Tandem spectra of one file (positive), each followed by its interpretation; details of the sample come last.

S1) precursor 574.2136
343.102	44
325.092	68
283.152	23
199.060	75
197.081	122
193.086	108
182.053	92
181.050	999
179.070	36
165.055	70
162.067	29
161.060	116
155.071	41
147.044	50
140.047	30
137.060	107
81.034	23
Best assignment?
Likely formula C25H32O14 ([M+NH4]+, ion C25H36NO14+). Confidence 0.96. It comes off at 1.8 min.
Assigned peaks: 137.060 C8H9O2+; 147.044 C9H7O2+; 155.071 C8H11O3+; 161.060 C10H9O2+; 165.055 C9H9O3+; 181.050 C9H9O4+; 193.086 C11H13O3+; 197.081 C10H13O4+; 199.060 C9H11O5+; 325.092 C15H17O8+; 343.102 C15H19O9+

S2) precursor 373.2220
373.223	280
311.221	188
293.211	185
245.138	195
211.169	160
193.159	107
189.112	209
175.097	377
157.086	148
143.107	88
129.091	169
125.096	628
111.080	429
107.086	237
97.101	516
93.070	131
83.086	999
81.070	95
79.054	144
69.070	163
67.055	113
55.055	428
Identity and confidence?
Tentative composition C19H33O7+. Confidence 0.88. It comes off at 2.8 min.
Assigned peaks: 55.055 C4H7+; 67.055 C5H7+; 69.070 C5H9+; 79.054 C6H7+; 81.070 C6H9+; 83.086 C6H11+; 93.070 C7H9+; 97.101 C7H13+; 107.086 C8H11+; 111.080 C7H11O+; 125.096 C8H13O+; 129.091 C7H13O2+; 143.107 C8H15O2+; 157.086 C8H13O3+; 175.097 C8H15O4+; 189.112 C9H17O4+; 193.159 C13H21O+; 211.169 C13H23O2+; 245.138 C12H21O5+; 293.211 C18H29O3+; 311.221 C18H31O4+; 373.223 C19H33O7+ (precursor)

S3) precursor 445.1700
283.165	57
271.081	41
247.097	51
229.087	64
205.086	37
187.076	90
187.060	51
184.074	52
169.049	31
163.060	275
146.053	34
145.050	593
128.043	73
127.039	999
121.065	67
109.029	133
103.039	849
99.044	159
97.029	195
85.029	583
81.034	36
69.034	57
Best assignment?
Likely formula C20H28O11 ([M+H]+, ion C20H29O11+). Confidence 0.99. It comes off at 1.7 min.
Possible structures for C20H28O11 [M+H]+ (probability): CC(O)(CC(=O)O)CC(=O)OCC1OC(OCCc2ccc(O)cc2)C(O)C(O)C1O (in silico) 21%; CC(O)(CC(=O)O)CC(=O)OCC1OC(Oc2ccc(CCO)cc2)C(O)C(O)C1O 4%; none of these 75%
Assigned peaks: 69.034 C4H5O+; 85.029 C4H5O2+; 97.029 C5H5O2+; 99.044 C5H7O2+; 103.039 C4H7O3+; 109.029 C6H5O2+; 121.065 C8H9O+; 127.039 C6H7O3+; 145.050 C6H9O4+; 163.060 C6H11O5+; 187.060 C8H11O5+; 187.076 C12H11O2+; 229.087 C14H13O3+; 247.097 C14H15O4+; 271.081 C12H15O7+

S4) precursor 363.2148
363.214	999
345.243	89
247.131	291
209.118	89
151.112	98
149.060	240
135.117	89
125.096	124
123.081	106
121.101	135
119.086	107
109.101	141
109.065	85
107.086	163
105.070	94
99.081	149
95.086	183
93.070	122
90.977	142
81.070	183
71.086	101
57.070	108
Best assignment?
Ion formula C19H32NaO5+; adduct and structure open. This ion alone may not settle the call. Confidence 0.93. It comes off at 4.1 min.
Assigned peaks: 57.070 C4H9+; 71.086 C5H11+; 81.070 C6H9+; 93.070 C7H9+; 95.086 C7H11+; 99.081 C6H11O+; 105.070 C8H9+; 107.086 C8H11+; 109.065 C7H9O+; 109.101 C8H13+; 119.086 C9H11+; 121.101 C9H13+; 125.096 C8H13O+; 135.117 C10H15+; 149.060 C9H9O2+; 151.112 C10H15O+; 209.118 C12H17O3+; 247.131 C13H20NaO3+; 363.214 C19H32NaO5+ (precursor)

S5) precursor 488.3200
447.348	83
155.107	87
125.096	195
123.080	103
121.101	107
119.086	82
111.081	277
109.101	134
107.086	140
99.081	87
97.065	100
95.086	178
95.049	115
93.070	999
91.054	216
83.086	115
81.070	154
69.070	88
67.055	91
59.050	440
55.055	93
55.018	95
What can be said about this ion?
Ion C25H46NO8+; neutral C25H42O8, RDBE 5; structure open. It comes off at 4.0 min.
Assigned peaks: 55.018 C3H3O+; 55.055 C4H7+; 59.050 C3H7O+; 67.055 C5H7+; 69.070 C5H9+; 81.070 C6H9+; 83.086 C6H11+; 91.054 C7H7+; 93.070 C7H9+; 95.049 C6H7O+; 95.086 C7H11+; 97.065 C6H9O+; 99.081 C6H11O+; 107.086 C8H11+; 109.101 C8H13+; 111.081 C7H11O+; 119.086 C9H11+; 121.101 C9H13+; 125.096 C8H13O+; 155.107 C9H15O2+

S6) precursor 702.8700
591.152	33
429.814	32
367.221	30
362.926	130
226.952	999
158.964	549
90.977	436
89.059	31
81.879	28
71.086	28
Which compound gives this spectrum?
No annotation. It comes off at 6.9 min.

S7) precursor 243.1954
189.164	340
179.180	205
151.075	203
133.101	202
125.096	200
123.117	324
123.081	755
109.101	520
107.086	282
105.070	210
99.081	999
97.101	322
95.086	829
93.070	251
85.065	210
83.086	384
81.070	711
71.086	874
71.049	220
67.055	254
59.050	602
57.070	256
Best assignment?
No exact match. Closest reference: 16-hydroxypalmitic acid, O=C(O)CCCCCCCCCCCCCCCO ([M+H]+ 273.2424), shifted by -30.0470 (-C2H6). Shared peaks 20, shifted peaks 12. Likely C14H26O3, observed as [M+H]+. Treat the relationship as a lead only. It comes off at 3.7 min.
Assigned peaks: 57.070 C4H9+; 67.055 C5H7+; 71.086 C5H11+; 81.070 C6H9+; 83.086 C6H11+; 85.065 C5H9O+; 93.070 C7H9+; 95.086 C7H11+; 97.101 C7H13+; 99.081 C6H11O+; 105.070 C8H9+; 107.086 C8H11+; 109.101 C8H13+; 123.117 C9H15+; 125.096 C8H13O+; 133.101 C10H13+; 189.164 C14H21+

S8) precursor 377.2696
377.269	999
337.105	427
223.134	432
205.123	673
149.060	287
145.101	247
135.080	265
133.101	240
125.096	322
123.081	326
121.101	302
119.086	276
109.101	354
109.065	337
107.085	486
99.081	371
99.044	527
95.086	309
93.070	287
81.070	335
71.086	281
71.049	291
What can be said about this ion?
Tentative composition C23H37O4+. This ion alone may not settle the call. Confidence 0.72. It comes off at 4.1 min.
Assigned peaks: 71.049 C4H7O+; 71.086 C5H11+; 81.070 C6H9+; 93.070 C7H9+; 95.086 C7H11+; 99.044 C5H7O2+; 99.081 C6H11O+; 107.085 C8H11+; 109.065 C7H9O+; 109.101 C8H13+; 119.086 C9H11+; 121.101 C9H13+; 125.096 C8H13O+; 133.101 C10H13+; 135.080 C9H11O+; 145.101 C11H13+; 149.060 C9H9O2+; 205.123 C13H17O2+; 223.134 C13H19O3+; 377.269 C23H37O4+ (precursor)

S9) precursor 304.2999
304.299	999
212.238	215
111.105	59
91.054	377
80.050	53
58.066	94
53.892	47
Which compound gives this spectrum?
Ion formula C21H38N+; adduct and structure open. Confidence 1.00. It comes off at 7.0 min.
Assigned peaks: 58.066 C3H8N+; 80.050 C5H6N+; 91.054 C7H7+; 212.238 C14H30N+; 304.299 C21H38N+ (precursor)

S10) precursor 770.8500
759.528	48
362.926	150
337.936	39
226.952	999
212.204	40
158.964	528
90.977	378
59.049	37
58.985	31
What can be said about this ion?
Not annotated. It comes off at 7.0 min.

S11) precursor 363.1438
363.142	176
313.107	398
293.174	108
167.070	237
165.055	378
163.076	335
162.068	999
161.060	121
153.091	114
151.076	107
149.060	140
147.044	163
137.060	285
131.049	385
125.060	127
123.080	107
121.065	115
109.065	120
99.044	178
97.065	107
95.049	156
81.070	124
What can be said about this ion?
Ion formula C19H23O7+; adduct and structure open. Confidence 1.00. It comes off at 1.8 min.
Assigned peaks: 81.070 C6H9+; 95.049 C6H7O+; 97.065 C6H9O+; 99.044 C5H7O2+; 109.065 C7H9O+; 121.065 C8H9O+; 125.060 C7H9O2+; 131.049 C9H7O+; 137.060 C8H9O2+; 147.044 C9H7O2+; 149.060 C9H9O2+; 151.076 C9H11O2+; 153.091 C9H13O2+; 161.060 C10H9O2+; 162.068 C10H10O2+•; 163.076 C10H11O2+; 165.055 C9H9O3+; 167.070 C9H11O3+; 313.107 C18H17O5+; 363.142 C19H23O7+ (precursor)

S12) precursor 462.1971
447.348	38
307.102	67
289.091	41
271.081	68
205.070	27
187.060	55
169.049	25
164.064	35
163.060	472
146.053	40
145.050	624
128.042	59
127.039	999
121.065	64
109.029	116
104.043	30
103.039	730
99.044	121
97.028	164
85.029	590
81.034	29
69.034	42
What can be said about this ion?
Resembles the [M+NH4]+ spectrum of 2-(hydroxymethyl)-6-[[3,4,5-trihydroxy-6-(4-prop-2-enylphenoxy)oxan-2-yl]methoxy]oxane-3,4,5-triol (C=CCc1ccc(OC2OC(COC3OC(CO)C(O)C(O)C3O)C(O)C(O)C2O)cc1, m/z 476.2126); the precursor differs by -CH2. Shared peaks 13, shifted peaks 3. Formula C20H28O11, [M+NH4]+. The link is tentative. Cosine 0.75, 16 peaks. It comes off at 1.7 min.
Assigned peaks: 81.034 C5H5O+; 85.029 C4H5O2+; 97.028 C5H5O2+; 99.044 C5H7O2+; 103.039 C4H7O3+; 109.029 C6H5O2+; 121.065 C8H9O+; 127.039 C6H7O3+; 145.050 C6H9O4+; 163.060 C6H11O5+

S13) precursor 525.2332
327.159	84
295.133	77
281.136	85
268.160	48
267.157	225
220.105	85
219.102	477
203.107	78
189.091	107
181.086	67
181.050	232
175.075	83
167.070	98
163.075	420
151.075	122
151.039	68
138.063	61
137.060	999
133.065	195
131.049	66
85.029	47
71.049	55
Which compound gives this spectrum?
Likely formula C26H36O11 ([M+H]+, ion C26H37O11+). Confidence 0.95. It comes off at 2.1 min.
Possible structures for C26H36O11 [M+H]+ (probability): Secoisolariciresinol monoglucoside, COc1cc(CC(CO)C(COC2OC(CO)C(O)C(O)C2O)Cc2ccc(O)c(OC)c2)ccc1O 13%; none of these 87%
Assigned peaks: 71.049 C4H7O+; 85.029 C4H5O2+; 131.049 C9H7O+; 133.065 C9H9O+; 137.060 C8H9O2+; 151.039 C8H7O3+; 151.075 C9H11O2+; 163.075 C10H11O2+; 167.070 C9H11O3+; 175.075 C11H11O2+; 181.050 C9H9O4+; 181.086 C10H13O3+; 189.091 C12H13O2+; 203.107 C13H15O2+; 219.102 C13H15O3+; 327.159 C20H23O4+

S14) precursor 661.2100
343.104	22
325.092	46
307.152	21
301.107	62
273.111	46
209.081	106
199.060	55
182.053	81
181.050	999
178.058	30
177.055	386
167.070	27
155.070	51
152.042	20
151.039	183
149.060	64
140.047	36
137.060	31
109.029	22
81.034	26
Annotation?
Ion formula C32H37O15+; adduct and structure open. Confidence 0.98. It comes off at 2.3 min.
Assigned peaks: 149.060 C9H9O2+; 151.039 C8H7O3+; 155.070 C8H11O3+; 177.055 C10H9O3+; 181.050 C9H9O4+; 199.060 C9H11O5+; 209.081 C11H13O4+; 273.111 C16H17O4+; 301.107 C17H17O5+; 325.092 C15H17O8+

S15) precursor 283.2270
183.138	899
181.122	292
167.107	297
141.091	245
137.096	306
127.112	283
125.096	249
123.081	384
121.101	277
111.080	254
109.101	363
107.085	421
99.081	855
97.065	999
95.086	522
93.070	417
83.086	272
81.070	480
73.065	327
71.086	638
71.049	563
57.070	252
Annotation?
Tentative composition C17H31O3+. Confidence 0.59. It comes off at 4.0 min.
Assigned peaks: 57.070 C4H9+; 71.049 C4H7O+; 71.086 C5H11+; 73.065 C4H9O+; 81.070 C6H9+; 83.086 C6H11+; 93.070 C7H9+; 95.086 C7H11+; 97.065 C6H9O+; 99.081 C6H11O+; 107.085 C8H11+; 109.101 C8H13+; 111.080 C7H11O+; 121.101 C9H13+; 125.096 C8H13O+; 127.112 C8H15O+; 137.096 C9H13O+; 141.091 C8H13O2+; 167.107 C10H15O2+; 181.122 C11H17O2+; 183.138 C11H19O2+

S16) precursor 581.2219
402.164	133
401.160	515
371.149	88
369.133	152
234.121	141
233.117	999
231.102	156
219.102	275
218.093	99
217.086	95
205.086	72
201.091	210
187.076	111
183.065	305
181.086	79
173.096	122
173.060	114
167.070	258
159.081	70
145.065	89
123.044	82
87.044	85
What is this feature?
Ion formula C28H37O13+; adduct and structure open. Confidence 0.99. It comes off at 2.0 min.
Assigned peaks: 87.044 C4H7O2+; 123.044 C7H7O2+; 145.065 C10H9O+; 159.081 C11H11O+; 167.070 C9H11O3+; 173.060 C11H9O2+; 173.096 C12H13O+; 181.086 C10H13O3+; 183.065 C9H11O4+; 187.076 C12H11O2+; 201.091 C13H13O2+; 205.086 C12H13O3+; 217.086 C13H13O3+; 219.102 C13H15O3+; 231.102 C14H15O3+; 233.117 C14H17O3+; 369.133 C21H21O6+; 371.149 C21H23O6+; 401.160 C22H25O7+

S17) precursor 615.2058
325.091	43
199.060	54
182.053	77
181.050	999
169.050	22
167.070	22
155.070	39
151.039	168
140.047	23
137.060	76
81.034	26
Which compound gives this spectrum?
Ion formula C31H35O13+; adduct and structure open. Class: Tannins. Confidence 0.95. It comes off at 2.1 min.
Assigned peaks: 137.060 C8H9O2+; 151.039 C8H7O3+; 181.050 C9H9O4+; 199.060 C9H11O5+; 325.091 C15H17O8+

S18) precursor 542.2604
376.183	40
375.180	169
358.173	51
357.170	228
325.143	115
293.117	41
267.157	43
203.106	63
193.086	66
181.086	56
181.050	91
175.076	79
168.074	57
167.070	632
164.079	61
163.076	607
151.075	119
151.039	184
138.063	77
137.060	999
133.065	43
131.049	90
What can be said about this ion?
Likely formula C26H36O11 ([M+NH4]+, ion C26H40NO11+). Confidence 0.97. It comes off at 2.2 min.
Assigned peaks: 131.049 C9H7O+; 133.065 C9H9O+; 137.060 C8H9O2+; 151.039 C8H7O3+; 151.075 C9H11O2+; 163.076 C10H11O2+; 167.070 C9H11O3+; 175.076 C11H11O2+; 181.050 C9H9O4+; 181.086 C10H13O3+; 193.086 C11H13O3+; 203.106 C13H15O2+; 293.117 C19H17O3+; 375.180 C21H27O6+

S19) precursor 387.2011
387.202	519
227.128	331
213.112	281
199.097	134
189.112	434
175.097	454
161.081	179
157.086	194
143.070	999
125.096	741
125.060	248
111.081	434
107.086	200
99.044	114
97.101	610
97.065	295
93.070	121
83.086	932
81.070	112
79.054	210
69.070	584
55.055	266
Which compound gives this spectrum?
Ion formula C19H31O8+; adduct and structure open. Confidence 0.96. It comes off at 2.7 min.
Assigned peaks: 55.055 C4H7+; 69.070 C5H9+; 79.054 C6H7+; 81.070 C6H9+; 83.086 C6H11+; 93.070 C7H9+; 97.065 C6H9O+; 97.101 C7H13+; 99.044 C5H7O2+; 107.086 C8H11+; 111.081 C7H11O+; 125.060 C7H9O2+; 125.096 C8H13O+; 143.070 C7H11O3+; 157.086 C8H13O3+; 161.081 C7H13O4+; 175.097 C8H15O4+; 189.112 C9H17O4+; 199.097 C10H15O4+; 213.112 C11H17O4+; 227.128 C12H19O4+; 387.202 C19H31O8+ (precursor)

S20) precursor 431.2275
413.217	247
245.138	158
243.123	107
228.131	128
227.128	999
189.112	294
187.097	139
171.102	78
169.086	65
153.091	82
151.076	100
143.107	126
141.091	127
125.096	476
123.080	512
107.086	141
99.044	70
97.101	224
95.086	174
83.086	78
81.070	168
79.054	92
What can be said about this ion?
Ion formula C21H35O9+; adduct and structure open. Confidence 0.96. It comes off at 2.9 min.
Assigned peaks: 79.054 C6H7+; 81.070 C6H9+; 83.086 C6H11+; 95.086 C7H11+; 97.101 C7H13+; 99.044 C5H7O2+; 107.086 C8H11+; 125.096 C8H13O+; 141.091 C8H13O2+; 143.107 C8H15O2+; 151.076 C9H11O2+; 153.091 C9H13O2+; 169.086 C9H13O3+; 171.102 C9H15O3+; 187.097 C9H15O4+; 189.112 C9H17O4+; 227.128 C12H19O4+; 243.123 C12H19O5+; 245.138 C12H21O5+; 413.217 C21H33O8+

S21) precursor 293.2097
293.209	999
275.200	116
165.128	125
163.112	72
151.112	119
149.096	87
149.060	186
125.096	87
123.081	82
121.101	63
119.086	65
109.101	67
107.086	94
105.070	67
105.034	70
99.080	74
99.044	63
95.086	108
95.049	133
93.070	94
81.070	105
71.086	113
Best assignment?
Unassigned. It comes off at 3.9 min.

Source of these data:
Species: Homo sapiens
Mass spectrometer: Q Exactive
Sample metadata: extract: ethanol-water (9:1); material: oral cavity swab; method: C18 reverse phase, positive ESI, Q Exactive; time: day 2
